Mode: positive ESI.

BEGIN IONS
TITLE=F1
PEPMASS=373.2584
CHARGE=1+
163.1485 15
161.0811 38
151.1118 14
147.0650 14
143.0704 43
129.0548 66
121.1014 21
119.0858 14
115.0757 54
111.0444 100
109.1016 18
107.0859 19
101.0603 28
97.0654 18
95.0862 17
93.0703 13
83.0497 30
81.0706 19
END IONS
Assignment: C20H37O6+; most likely C20H36O6 as [M+H]+. No structure assigned. Likely class: Fatty Acyls. It comes off at 646 s.
Assigned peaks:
  81.0706: C6H9+
  83.0497: C5H7O+
  93.0703: C7H9+
  95.0862: C7H11+
  97.0654: C6H9O+
  101.0603: C5H9O2+
  107.0859: C8H11+
  109.1016: C8H13+
  111.0444: C6H7O2+
  115.0757: C6H11O2+
  119.0858: C9H11+
  121.1014: C9H13+
  129.0548: C6H9O3+
  143.0704: C7H11O3+
  147.0650: C6H11O4+
  151.1118: C10H15O+
  161.0811: C7H13O4+
  163.1485: C12H19+

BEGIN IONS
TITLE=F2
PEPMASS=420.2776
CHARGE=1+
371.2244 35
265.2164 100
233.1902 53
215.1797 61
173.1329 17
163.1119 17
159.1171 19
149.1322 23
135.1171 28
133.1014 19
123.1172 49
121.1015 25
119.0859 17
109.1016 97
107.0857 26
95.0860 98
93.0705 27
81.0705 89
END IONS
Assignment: C21H42NO5S+; most likely C21H38O5S as [M+NH4]+. No structure assigned. It comes off at 655 s.
Assigned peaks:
  81.0705: C6H9+
  93.0705: C7H9+
  95.0860: C7H11+
  107.0857: C8H11+
  109.1016: C8H13+
  119.0859: C9H11+
  121.1015: C9H13+
  123.1172: C9H15+
  133.1014: C10H13+
  135.1171: C10H15+
  149.1322: C11H17+
  159.1171: C12H15+
  163.1119: C11H15O+
  173.1329: C13H17+
  215.1797: C16H23+
  265.2164: C17H29O2+

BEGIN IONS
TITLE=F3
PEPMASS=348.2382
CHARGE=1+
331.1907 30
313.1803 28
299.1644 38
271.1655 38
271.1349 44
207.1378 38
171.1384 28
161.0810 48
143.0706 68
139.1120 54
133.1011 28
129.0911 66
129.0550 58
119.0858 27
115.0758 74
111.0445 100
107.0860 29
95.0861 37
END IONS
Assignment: C17H34NO6+; most likely C17H30O6 as [M+NH4]+. No structure assigned. It comes off at 612 s.
Assigned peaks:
  95.0861: C7H11+
  107.0860: C8H11+
  111.0445: C6H7O2+
  115.0758: C6H11O2+
  119.0858: C9H11+
  129.0550: C6H9O3+
  129.0911: C7H13O2+
  133.1011: C10H13+
  139.1120: C9H15O+
  143.0706: C7H11O3+
  161.0810: C7H13O4+
  171.1384: C10H19O2+

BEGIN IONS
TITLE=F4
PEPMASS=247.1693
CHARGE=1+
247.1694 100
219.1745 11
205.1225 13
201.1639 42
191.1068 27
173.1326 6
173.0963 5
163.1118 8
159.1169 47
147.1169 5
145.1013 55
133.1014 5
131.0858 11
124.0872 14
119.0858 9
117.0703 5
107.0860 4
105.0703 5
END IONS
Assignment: Composition C16H23O2+; not identified further. It comes off at 619 s.
Assigned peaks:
  105.0703: C8H9+
  107.0860: C8H11+
  117.0703: C9H9+
  119.0858: C9H11+
  131.0858: C10H11+
  133.1014: C10H13+
  145.1013: C11H13+
  147.1169: C11H15+
  159.1169: C12H15+
  163.1118: C11H15O+
  173.0963: C12H13O+
  173.1326: C13H17+
  191.1068: C12H15O2+
  201.1639: C15H21+
  205.1225: C13H17O2+
  219.1745: C15H23O+
  247.1694: C16H23O2+ (precursor)

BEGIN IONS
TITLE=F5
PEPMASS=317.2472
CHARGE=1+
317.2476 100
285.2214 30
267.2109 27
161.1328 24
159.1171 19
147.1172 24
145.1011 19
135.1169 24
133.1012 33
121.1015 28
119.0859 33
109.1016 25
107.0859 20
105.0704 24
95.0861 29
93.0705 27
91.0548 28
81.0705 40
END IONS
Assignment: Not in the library, but it fragments like FA 20:5 ethyl ester offset by -14.0157 = -CH2. That gives C21H32O2 ([M+H]+). Suggests one CH2 fewer (demethylated form or lower homolog). The formula is firmer than the structure. It comes off at 675 s.
Assigned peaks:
  81.0705: C6H9+
  91.0548: C7H7+
  93.0705: C7H9+
  95.0861: C7H11+
  105.0704: C8H9+
  107.0859: C8H11+
  109.1016: C8H13+
  119.0859: C9H11+
  121.1015: C9H13+
  133.1012: C10H13+
  135.1169: C10H15+
  145.1011: C11H13+
  147.1172: C11H15+
  159.1171: C12H15+
  161.1328: C12H17+
  267.2109: C20H27+
  285.2214: C20H29O+
  317.2476: C21H33O2+ (precursor)

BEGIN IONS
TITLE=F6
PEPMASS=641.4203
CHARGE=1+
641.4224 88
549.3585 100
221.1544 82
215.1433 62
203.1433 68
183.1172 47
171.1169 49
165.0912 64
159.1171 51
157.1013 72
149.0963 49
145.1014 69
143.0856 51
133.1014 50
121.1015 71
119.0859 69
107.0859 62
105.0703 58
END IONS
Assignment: Composition C42H57O5+; not identified further. Likely class: Prenol lipids. It comes off at 612 s.
Assigned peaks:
  105.0703: C8H9+
  107.0859: C8H11+
  119.0859: C9H11+
  121.1015: C9H13+
  133.1014: C10H13+
  143.0856: C11H11+
  145.1014: C11H13+
  149.0963: C10H13O+
  157.1013: C12H13+
  159.1171: C12H15+
  165.0912: C10H13O2+
  171.1169: C13H15+
  183.1172: C14H15+
  203.1433: C14H19O+
  215.1433: C15H19O+
  221.1544: C14H21O2+
  549.3585: C35H49O5+
  641.4224: C42H57O5+ (precursor)
Ranked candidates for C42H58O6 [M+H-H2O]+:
  Fucoxanthin, CC(=O)OC1CC(C)(C)C(=C=CC(C)=CC=CC(C)=CC=CC=C(C)C=CC=C(C)C(=O)CC23OC2(C)CC(O)CC3(C)C)C(C)(O)C1, p=23%
  other, p=77%

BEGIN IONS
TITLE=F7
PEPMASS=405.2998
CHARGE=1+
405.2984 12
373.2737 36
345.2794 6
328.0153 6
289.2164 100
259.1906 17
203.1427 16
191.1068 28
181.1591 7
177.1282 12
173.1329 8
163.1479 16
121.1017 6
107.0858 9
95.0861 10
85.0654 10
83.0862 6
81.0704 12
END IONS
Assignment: C25H41O4+; most likely C25H40O4 as [M+H]+. No structure assigned. It comes off at 709 s.
Assigned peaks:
  81.0704: C6H9+
  83.0862: C6H11+
  85.0654: C5H9O+
  95.0861: C7H11+
  107.0858: C8H11+
  121.1017: C9H13+
  163.1479: C12H19+
  173.1329: C13H17+
  177.1282: C12H17O+
  181.1591: C12H21O+
  191.1068: C12H15O2+
  203.1427: C14H19O+
  259.1906: C14H27O4+
  289.2164: C19H29O2+
  345.2794: C23H37O2+
  405.2984: C25H41O4+ (precursor)

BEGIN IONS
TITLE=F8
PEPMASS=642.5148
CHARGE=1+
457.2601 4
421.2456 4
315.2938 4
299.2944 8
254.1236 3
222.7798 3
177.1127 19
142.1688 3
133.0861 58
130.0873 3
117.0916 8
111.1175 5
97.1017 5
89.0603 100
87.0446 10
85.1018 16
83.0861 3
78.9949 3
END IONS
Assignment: C33H72NO10+; most likely C33H68O10 as [M+NH4]+. No structure assigned. Likely class: Organooxygen compounds. It comes off at 689 s.
Assigned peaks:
  85.1018: C6H13+
  87.0446: C4H7O2+
  89.0603: C4H9O2+
  97.1017: C7H13+
  111.1175: C8H15+
  117.0916: C6H13O2+
  133.0861: C6H13O3+
  177.1127: C8H17O4+
Ranked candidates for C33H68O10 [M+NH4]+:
  CCCCCCCCCCCCCCCOCCOCCOCCOCCOCCOCCOCCOCCOCCO, p=51%
  other, p=49%

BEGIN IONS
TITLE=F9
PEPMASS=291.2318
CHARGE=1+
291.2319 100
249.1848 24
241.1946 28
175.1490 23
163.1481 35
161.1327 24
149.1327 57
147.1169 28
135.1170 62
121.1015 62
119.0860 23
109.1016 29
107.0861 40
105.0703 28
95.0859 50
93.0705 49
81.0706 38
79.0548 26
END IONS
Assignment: Composition C19H31O2+; not identified further. It comes off at 670 s.
Assigned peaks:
  79.0548: C6H7+
  81.0706: C6H9+
  93.0705: C7H9+
  95.0859: C7H11+
  105.0703: C8H9+
  107.0861: C8H11+
  109.1016: C8H13+
  119.0860: C9H11+
  121.1015: C9H13+
  135.1170: C10H15+
  147.1169: C11H15+
  149.1327: C11H17+
  161.1327: C12H17+
  163.1481: C12H19+
  175.1490: C13H19+
  249.1848: C16H25O2+
  291.2319: C19H31O2+ (precursor)

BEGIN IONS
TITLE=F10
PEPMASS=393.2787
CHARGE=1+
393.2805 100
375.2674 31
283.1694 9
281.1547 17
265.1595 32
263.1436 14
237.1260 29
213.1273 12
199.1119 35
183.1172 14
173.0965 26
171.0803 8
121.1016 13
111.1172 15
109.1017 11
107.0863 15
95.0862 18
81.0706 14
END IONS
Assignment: Composition C27H37O2+; not identified further. It comes off at 661 s.
Assigned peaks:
  81.0706: C6H9+
  95.0862: C7H11+
  107.0863: C8H11+
  109.1017: C8H13+
  111.1172: C8H15+
  121.1016: C9H13+
  171.0803: C12H11O+
  173.0965: C12H13O+
  183.1172: C14H15+
  199.1119: C14H15O+
  213.1273: C15H17O+
  263.1436: C19H19O+
  265.1595: C19H21O+
  281.1547: C19H21O2+
  283.1694: C19H23O2+
  393.2805: C27H37O2+ (precursor)

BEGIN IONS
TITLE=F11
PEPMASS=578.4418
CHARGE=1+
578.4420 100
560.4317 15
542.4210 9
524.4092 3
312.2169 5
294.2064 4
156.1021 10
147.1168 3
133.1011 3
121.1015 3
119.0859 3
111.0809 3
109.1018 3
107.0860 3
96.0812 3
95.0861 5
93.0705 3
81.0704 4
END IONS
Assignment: Composition C34H60NO6+; not identified further. It comes off at 642 s.
Assigned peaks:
  81.0704: C6H9+
  93.0705: C7H9+
  95.0861: C7H11+
  96.0812: C6H10N+
  107.0860: C8H11+
  109.1018: C8H13+
  111.0809: C7H11O+
  119.0859: C9H11+
  121.1015: C9H13+
  133.1011: C10H13+
  147.1168: C11H15+
  156.1021: C8H14NO2+
  294.2064: C17H28NO3+
  524.4092: C31H56O6+•
  542.4210: C34H56NO4+
  560.4317: C34H58NO5+
  578.4420: C34H60NO6+ (precursor)

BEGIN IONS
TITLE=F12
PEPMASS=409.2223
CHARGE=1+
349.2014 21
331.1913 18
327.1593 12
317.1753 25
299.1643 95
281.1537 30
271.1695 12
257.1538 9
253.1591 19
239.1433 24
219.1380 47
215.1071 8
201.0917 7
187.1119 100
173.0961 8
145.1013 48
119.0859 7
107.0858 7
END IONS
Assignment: C22H33O7+; most likely C22H32O7 as [M+H]+. No structure assigned. It comes off at 599 s.
Assigned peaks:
  107.0858: C8H11+
  119.0859: C9H11+
  145.1013: C11H13+
  173.0961: C12H13O+
  187.1119: C13H15O+
  201.0917: C13H13O2+
  215.1071: C14H15O2+
  219.1380: C14H19O2+
  257.1538: C17H21O2+
  271.1695: C18H23O2+
  281.1537: C19H21O2+
  299.1643: C19H23O3+
  317.1753: C19H25O4+
  327.1593: C20H23O4+
  331.1913: C20H27O4+
  349.2014: C20H29O5+

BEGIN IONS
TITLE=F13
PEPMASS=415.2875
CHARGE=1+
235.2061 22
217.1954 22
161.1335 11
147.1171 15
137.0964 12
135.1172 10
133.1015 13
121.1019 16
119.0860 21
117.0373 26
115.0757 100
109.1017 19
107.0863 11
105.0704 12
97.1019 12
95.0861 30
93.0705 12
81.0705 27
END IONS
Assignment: Ion formula probably C23H43O4S+. It comes off at 681 s.
Assigned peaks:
  81.0705: C6H9+
  93.0705: C7H9+
  95.0861: C7H11+
  97.1019: C7H13+
  105.0704: C8H9+
  107.0863: C8H11+
  109.1017: C8H13+
  115.0757: C6H11O2+
  117.0373: C5H9OS+
  119.0860: C9H11+
  121.1019: C9H13+
  133.1015: C10H13+
  135.1172: C10H15+
  137.0964: C9H13O+
  147.1171: C11H15+
  161.1335: C12H17+
  217.1954: C16H25+
  235.2061: C16H27O+

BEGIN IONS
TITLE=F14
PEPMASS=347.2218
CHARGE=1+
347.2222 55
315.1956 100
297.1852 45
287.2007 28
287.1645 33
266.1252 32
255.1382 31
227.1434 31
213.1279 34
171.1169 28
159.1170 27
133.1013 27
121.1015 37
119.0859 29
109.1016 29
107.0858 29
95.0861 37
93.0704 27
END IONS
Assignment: Composition C21H31O4+; not identified further. It comes off at 618 s.
Assigned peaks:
  93.0704: C7H9+
  95.0861: C7H11+
  107.0858: C8H11+
  109.1016: C8H13+
  119.0859: C9H11+
  121.1015: C9H13+
  133.1013: C10H13+
  159.1170: C12H15+
  171.1169: C13H15+
  213.1279: C15H17O+
  227.1434: C16H19O+
  287.1645: C18H23O3+
  287.2007: C19H27O2+
  297.1852: C20H25O2+
  315.1956: C20H27O3+
  347.2222: C21H31O4+ (precursor)

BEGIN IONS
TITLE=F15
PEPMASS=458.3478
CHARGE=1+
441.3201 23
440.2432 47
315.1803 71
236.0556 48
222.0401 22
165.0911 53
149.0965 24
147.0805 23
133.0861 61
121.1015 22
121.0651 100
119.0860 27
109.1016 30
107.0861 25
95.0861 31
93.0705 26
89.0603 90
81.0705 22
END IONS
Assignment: C25H48NO6+; most likely C25H44O6 as [M+NH4]+. No structure assigned. It comes off at 643 s.
Assigned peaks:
  81.0705: C6H9+
  93.0705: C7H9+
  95.0861: C7H11+
  107.0861: C8H11+
  109.1016: C8H13+
  119.0860: C9H11+
  121.0651: C8H9O+
  121.1015: C9H13+
  147.0805: C10H11O+
  149.0965: C10H13O+
  165.0911: C10H13O2+
Ranked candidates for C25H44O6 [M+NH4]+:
  CCCCCCC(C)(C)c1ccc(OCCOCCOCCOCCOCCO)cc1, p=15%
  CCCCCCCCCc1ccc(OCCOCCOCCOCCOCCO)cc1, p=12%
  other, p=73%

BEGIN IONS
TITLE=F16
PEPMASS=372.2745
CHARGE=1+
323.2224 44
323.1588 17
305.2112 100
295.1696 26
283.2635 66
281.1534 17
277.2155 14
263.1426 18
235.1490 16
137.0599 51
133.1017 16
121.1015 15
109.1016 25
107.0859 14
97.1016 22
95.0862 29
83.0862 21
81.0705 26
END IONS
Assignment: C20H38NO5+; most likely C20H34O5 as [M+NH4]+. No structure assigned. It comes off at 628 s.
Assigned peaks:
  81.0705: C6H9+
  83.0862: C6H11+
  95.0862: C7H11+
  97.1016: C7H13+
  107.0859: C8H11+
  109.1016: C8H13+
  121.1015: C9H13+
  133.1017: C10H13+
  137.0599: C8H9O2+
  283.2635: C18H35O2+
  305.2112: C19H29O3+
  323.2224: C19H31O4+

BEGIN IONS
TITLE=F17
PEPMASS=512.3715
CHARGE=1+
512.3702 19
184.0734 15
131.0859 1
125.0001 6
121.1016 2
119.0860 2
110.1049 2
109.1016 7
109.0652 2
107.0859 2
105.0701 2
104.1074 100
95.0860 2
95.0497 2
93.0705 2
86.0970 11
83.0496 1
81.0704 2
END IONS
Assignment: Composition C25H55NO7P+; not identified further. Likely class: Glycerophospholipids. It comes off at 612 s.
Assigned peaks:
  86.0970: C5H12N+
  104.1074: C5H14NO+
  109.1016: C8H13+
  125.0001: C2H6O4P+
  184.0734: C5H15NO4P+
  512.3702: C25H55NO7P+ (precursor)

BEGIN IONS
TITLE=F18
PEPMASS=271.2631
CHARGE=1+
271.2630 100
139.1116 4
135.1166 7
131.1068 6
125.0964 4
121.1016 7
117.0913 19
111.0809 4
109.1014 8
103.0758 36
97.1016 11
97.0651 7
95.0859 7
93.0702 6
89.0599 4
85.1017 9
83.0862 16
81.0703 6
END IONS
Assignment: C17H35O2+; most likely C17H34O2 as [M+H]+. No structure assigned. It comes off at 726 s.
Assigned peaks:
  81.0703: C6H9+
  83.0862: C6H11+
  85.1017: C6H13+
  93.0702: C7H9+
  95.0859: C7H11+
  97.0651: C6H9O+
  97.1016: C7H13+
  103.0758: C5H11O2+
  109.1014: C8H13+
  111.0809: C7H11O+
  117.0913: C6H13O2+
  121.1016: C9H13+
  125.0964: C8H13O+
  131.1068: C7H15O2+
  135.1166: C10H15+
  139.1116: C9H15O+
  271.2630: C17H35O2+ (precursor)

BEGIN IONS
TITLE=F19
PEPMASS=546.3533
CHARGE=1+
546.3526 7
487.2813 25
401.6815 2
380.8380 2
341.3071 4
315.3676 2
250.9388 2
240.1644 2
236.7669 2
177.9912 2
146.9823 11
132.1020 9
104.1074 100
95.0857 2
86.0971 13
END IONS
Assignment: C26H54NO7P, seen as [M+Na]+: LPC 18:0. It comes off at 785 s.
Assigned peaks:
  86.0971: C5H12N+
  95.0857: C7H11+
  104.1074: C5H14NO+
  146.9823: C2H5NaO4P+
  341.3071: C21H41O3+
  487.2813: C23H45NaO7P+
  546.3526: C26H54NNaO7P+ (precursor)

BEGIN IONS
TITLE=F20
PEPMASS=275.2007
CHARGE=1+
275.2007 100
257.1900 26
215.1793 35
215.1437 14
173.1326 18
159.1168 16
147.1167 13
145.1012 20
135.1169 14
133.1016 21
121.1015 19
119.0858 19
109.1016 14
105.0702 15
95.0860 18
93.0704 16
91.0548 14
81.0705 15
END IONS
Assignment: Composition C18H27O2+; not identified further. It comes off at 636 s.
Assigned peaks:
  81.0705: C6H9+
  91.0548: C7H7+
  93.0704: C7H9+
  95.0860: C7H11+
  105.0702: C8H9+
  109.1016: C8H13+
  119.0858: C9H11+
  121.1015: C9H13+
  133.1016: C10H13+
  135.1169: C10H15+
  145.1012: C11H13+
  147.1167: C11H15+
  159.1168: C12H15+
  173.1326: C13H17+
  215.1437: C15H19O+
  215.1793: C16H23+
  257.1900: C18H25O+
  275.2007: C18H27O2+ (precursor)

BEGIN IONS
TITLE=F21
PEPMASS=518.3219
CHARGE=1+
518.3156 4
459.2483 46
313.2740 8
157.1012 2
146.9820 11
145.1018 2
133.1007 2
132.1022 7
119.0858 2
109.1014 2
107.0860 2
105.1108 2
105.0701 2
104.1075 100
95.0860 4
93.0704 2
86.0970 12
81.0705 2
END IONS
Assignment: C24H50NNaO7P+; most likely C24H50NO7P as [M+Na]+. No structure assigned. Likely class: Glycerophospholipids. It comes off at 615 s.
Assigned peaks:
  86.0970: C5H12N+
  104.1075: C5H14NO+
  132.1022: C6H14NO2+
  146.9820: C2H5NaO4P+
  313.2740: C19H37O3+

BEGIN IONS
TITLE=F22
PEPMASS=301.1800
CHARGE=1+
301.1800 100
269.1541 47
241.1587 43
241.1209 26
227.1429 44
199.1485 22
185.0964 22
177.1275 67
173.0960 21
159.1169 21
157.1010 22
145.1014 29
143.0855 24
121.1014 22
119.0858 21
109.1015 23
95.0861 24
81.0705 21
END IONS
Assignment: Composition C19H25O3+; not identified further. It comes off at 611 s.
Assigned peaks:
  81.0705: C6H9+
  95.0861: C7H11+
  109.1015: C8H13+
  119.0858: C9H11+
  121.1014: C9H13+
  143.0855: C11H11+
  145.1014: C11H13+
  157.1010: C12H13+
  159.1169: C12H15+
  173.0960: C12H13O+
  177.1275: C12H17O+
  185.0964: C13H13O+
  199.1485: C15H19+
  227.1429: C16H19O+
  241.1587: C17H21O+
  269.1541: C18H21O2+
  301.1800: C19H25O3+ (precursor)

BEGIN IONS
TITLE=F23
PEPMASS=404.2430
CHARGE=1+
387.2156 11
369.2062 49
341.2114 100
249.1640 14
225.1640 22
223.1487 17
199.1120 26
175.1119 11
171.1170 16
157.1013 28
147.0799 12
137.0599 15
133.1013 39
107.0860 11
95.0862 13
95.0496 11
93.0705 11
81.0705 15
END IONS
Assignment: Composition C23H34NO5+; not identified further. It comes off at 637 s.
Assigned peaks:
  81.0705: C6H9+
  93.0705: C7H9+
  95.0496: C6H7O+
  95.0862: C7H11+
  107.0860: C8H11+
  133.1013: C10H13+
  137.0599: C8H9O2+
  157.1013: C12H13+
  171.1170: C13H15+
  175.1119: C12H15O+
  199.1120: C14H15O+
  223.1487: C17H19+
  225.1640: C17H21+
  341.2114: C22H29O3+
  369.2062: C23H29O4+

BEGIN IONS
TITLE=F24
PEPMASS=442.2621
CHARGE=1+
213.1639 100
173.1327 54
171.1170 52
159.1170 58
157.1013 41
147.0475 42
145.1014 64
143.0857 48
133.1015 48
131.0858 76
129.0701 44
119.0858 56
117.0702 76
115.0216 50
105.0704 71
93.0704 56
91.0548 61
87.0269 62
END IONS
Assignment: C23H40NO5S+; most likely C23H36O5S as [M+NH4]+. No structure assigned. It comes off at 646 s.
Assigned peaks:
  87.0269: C4H7S+
  91.0548: C7H7+
  93.0704: C7H9+
  105.0704: C8H9+
  115.0216: C5H7OS+
  117.0702: C9H9+
  119.0858: C9H11+
  129.0701: C10H9+
  131.0858: C10H11+
  133.1015: C10H13+
  143.0857: C11H11+
  145.1014: C11H13+
  147.0475: C6H11O2S+
  157.1013: C12H13+
  159.1170: C12H15+
  171.1170: C13H15+
  173.1327: C13H17+
  213.1639: C16H21+

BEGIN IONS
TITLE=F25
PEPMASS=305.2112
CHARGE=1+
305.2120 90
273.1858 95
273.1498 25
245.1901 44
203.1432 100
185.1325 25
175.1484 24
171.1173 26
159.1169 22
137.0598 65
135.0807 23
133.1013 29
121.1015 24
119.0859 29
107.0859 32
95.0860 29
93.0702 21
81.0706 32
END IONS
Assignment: Composition C19H29O3+; not identified further. It comes off at 628 s.
Assigned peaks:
  81.0706: C6H9+
  93.0702: C7H9+
  95.0860: C7H11+
  107.0859: C8H11+
  119.0859: C9H11+
  121.1015: C9H13+
  133.1013: C10H13+
  135.0807: C9H11O+
  137.0598: C8H9O2+
  159.1169: C12H15+
  171.1173: C13H15+
  175.1484: C13H19+
  185.1325: C14H17+
  203.1432: C14H19O+
  245.1901: C17H25O+
  273.1858: C18H25O2+
  305.2120: C19H29O3+ (precursor)

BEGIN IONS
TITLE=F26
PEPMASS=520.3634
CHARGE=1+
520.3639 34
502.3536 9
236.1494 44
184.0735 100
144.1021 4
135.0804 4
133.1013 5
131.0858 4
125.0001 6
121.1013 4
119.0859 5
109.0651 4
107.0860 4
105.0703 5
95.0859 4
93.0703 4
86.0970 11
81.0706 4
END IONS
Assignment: lyso-DGTS or lyso-DGTA betaine lipid; LDGTS 20:5; C30H49NO6; [M+H]+. It comes off at 598 s.
Assigned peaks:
  93.0703: C7H9+
  95.0859: C7H11+
  105.0703: C8H9+
  107.0860: C8H11+
  119.0859: C9H11+
  121.1013: C9H13+
  131.0858: C10H11+
  133.1013: C10H13+
  135.0804: C9H11O+
  144.1021: C7H14NO2+
  236.1494: C10H22NO5+
  502.3536: C30H48NO5+
  520.3639: C30H50NO6+ (precursor)

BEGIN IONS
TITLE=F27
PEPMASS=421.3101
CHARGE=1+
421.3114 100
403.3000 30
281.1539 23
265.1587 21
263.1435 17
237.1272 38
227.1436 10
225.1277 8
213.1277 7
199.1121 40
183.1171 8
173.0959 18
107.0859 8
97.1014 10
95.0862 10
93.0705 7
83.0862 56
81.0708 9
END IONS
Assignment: Composition C29H41O2+; not identified further. It comes off at 677 s.
Assigned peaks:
  81.0708: C6H9+
  83.0862: C6H11+
  93.0705: C7H9+
  95.0862: C7H11+
  97.1014: C7H13+
  107.0859: C8H11+
  173.0959: C12H13O+
  183.1171: C14H15+
  199.1121: C14H15O+
  213.1277: C15H17O+
  225.1277: C16H17O+
  227.1436: C16H19O+
  237.1272: C17H17O+
  263.1435: C19H19O+
  265.1587: C19H21O+
  281.1539: C19H21O2+
  403.3000: C29H39O+
  421.3114: C29H41O2+ (precursor)

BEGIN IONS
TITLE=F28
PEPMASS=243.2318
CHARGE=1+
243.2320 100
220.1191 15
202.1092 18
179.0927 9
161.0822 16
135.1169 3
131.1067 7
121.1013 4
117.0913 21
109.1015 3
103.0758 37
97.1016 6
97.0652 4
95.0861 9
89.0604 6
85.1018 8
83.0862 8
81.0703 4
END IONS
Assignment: C15H31O2+; most likely C15H30O2 as [M+H]+. No structure assigned. Likely class: Fatty Acyls. It comes off at 695 s.
Assigned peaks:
  81.0703: C6H9+
  83.0862: C6H11+
  85.1018: C6H13+
  95.0861: C7H11+
  97.0652: C6H9O+
  97.1016: C7H13+
  103.0758: C5H11O2+
  109.1015: C8H13+
  117.0913: C6H13O2+
  121.1013: C9H13+
  131.1067: C7H15O2+
  243.2320: C15H31O2+ (precursor)
Ranked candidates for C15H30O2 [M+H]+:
  Methyl tetradecanoate, CCCCCCCCCCCCCC(=O)OC, p=13%
  other, p=87%

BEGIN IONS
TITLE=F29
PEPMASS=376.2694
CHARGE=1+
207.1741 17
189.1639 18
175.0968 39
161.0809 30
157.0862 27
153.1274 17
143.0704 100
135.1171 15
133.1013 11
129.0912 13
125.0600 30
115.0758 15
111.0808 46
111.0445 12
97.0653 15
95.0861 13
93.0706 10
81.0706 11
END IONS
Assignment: C19H38NO6+; most likely C19H34O6 as [M+NH4]+. No structure assigned. It comes off at 633 s.
Assigned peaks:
  81.0706: C6H9+
  93.0706: C7H9+
  95.0861: C7H11+
  97.0653: C6H9O+
  111.0445: C6H7O2+
  111.0808: C7H11O+
  115.0758: C6H11O2+
  125.0600: C7H9O2+
  129.0912: C7H13O2+
  133.1013: C10H13+
  135.1171: C10H15+
  143.0704: C7H11O3+
  153.1274: C10H17O+
  157.0862: C8H13O3+
  161.0809: C7H13O4+
  175.0968: C8H15O4+
  189.1639: C14H21+

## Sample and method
Source given for the study: environmental samples
MS platform: Q Exactive
Preparation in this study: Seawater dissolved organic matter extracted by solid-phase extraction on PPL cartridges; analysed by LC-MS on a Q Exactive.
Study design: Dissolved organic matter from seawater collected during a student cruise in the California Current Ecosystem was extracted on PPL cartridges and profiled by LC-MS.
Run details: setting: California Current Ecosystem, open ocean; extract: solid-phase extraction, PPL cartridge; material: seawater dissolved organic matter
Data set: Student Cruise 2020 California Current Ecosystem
